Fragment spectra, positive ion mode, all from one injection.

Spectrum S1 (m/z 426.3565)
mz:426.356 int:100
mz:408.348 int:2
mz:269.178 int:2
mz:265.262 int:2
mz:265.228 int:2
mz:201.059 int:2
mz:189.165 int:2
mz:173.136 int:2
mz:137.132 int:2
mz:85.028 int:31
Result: Composition C25H48NO4+; not identified further. Class: Fatty Acyls. Observed at 8.2 min.
Assigned peaks: 85.028 C4H5O2+; 137.132 C10H17+; 426.356 C25H48NO4+ (precursor)

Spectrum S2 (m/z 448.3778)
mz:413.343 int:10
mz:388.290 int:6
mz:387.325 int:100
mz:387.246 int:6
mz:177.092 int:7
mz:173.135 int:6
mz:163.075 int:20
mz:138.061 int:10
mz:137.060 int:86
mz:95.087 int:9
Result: Composition C28H50NO3+; not identified further. Observed at 8.8 min.
Assigned peaks: 137.060 C8H9O2+; 163.075 C10H11O2+; 387.325 C26H43O2+ (C2H7NO lost)

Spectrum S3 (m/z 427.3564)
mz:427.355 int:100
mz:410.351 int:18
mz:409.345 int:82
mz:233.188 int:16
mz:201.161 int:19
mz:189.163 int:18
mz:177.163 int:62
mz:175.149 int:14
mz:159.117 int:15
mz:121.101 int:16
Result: Composition C29H47O2+; not identified further. Observed at 8.9 min.
Assigned peaks: 121.101 C9H13+; 159.117 C12H15+; 177.163 C13H21+; 189.163 C14H21+; 233.188 C16H25O+; 409.345 C29H45O+ (H2O lost); 427.355 C29H47O2+ (precursor)

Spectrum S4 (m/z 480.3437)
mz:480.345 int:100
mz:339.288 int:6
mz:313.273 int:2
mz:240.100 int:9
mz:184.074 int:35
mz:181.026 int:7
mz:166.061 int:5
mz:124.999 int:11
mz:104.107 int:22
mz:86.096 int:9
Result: Likely formula C24H50NO6P ([M+H]+, ion C24H51NO6P+). Class: Glycerophospholipids. Observed at 7.8 min.
Assigned peaks: 86.096 C5H12N+; 104.107 C5H14NO+; 124.999 C2H6O4P+; 166.061 C9H10O3+•; 181.026 C5H10O5P+; 184.074 C5H15NO4P+; 240.100 C8H19NO5P+; 313.273 C19H37O3+; 339.288 C21H39O3+; 480.345 C24H51NO6P+ (precursor)

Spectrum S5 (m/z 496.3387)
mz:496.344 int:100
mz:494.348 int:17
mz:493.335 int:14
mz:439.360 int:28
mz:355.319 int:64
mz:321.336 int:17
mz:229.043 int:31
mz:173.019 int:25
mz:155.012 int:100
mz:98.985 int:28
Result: lysophosphatidylethanolamine; LPE 19:0; C24H50NO7P; [M+H]+. Branching and the place of the chain on the backbone are not determined. Observed at 8.8 min.
Assigned peaks: 98.985 H4O4P+; 355.319 C22H43O3+

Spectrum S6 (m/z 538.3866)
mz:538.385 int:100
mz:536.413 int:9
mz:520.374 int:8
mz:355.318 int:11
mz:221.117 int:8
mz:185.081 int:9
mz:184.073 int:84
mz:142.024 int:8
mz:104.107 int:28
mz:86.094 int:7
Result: [M+H]+ of LPC 19:0, C27H56NO7P (rule-based lipid annotation). The spectrum gives chain length, not branching or attachment site. Observed at 8.9 min.
Assigned peaks: 104.107 C5H14NO+; 184.073 C5H15NO4P+; 185.081 C9H13O4+; 221.117 C13H17O3+; 520.374 C27H55NO6P+ (H2O lost); 538.385 C27H57NO7P+ (precursor)

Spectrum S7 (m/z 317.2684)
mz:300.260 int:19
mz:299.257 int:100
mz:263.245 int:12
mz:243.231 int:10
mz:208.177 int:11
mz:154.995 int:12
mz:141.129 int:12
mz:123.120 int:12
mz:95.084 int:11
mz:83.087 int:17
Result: Composition C18H37O4+; not identified further. Observed at 8.8 min.
Assigned peaks: 243.231 C15H31O2+ (C3H6O2 lost); 299.257 C18H35O3+ (H2O lost)

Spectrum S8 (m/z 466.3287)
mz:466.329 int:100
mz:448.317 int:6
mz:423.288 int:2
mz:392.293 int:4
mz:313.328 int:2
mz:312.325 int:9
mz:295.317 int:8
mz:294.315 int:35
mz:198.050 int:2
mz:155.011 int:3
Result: Likely formula C23H48NO6P ([M+H]+, ion C23H49NO6P+). Class: Glycerophospholipids. Observed at 8.6 min.
Ranked candidates for C23H48NO6P [M+H]+: CCCCCCCCC=CCCCCCCCCNCCOP(=O)(O)OCC(O)CO (in silico) (0.09); none of these (0.91)
Assigned peaks: 155.011 C3H8O5P+; 294.315 C20H40N+; 312.325 C20H42NO+; 448.317 C23H47NO5P+ (H2O lost); 466.329 C23H49NO6P+ (precursor)

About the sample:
Species: Mus musculus
Instrument: maXis
Preparation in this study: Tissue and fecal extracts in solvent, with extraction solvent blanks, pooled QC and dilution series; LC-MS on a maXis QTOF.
Data set: CalTech murine model autism study
Repository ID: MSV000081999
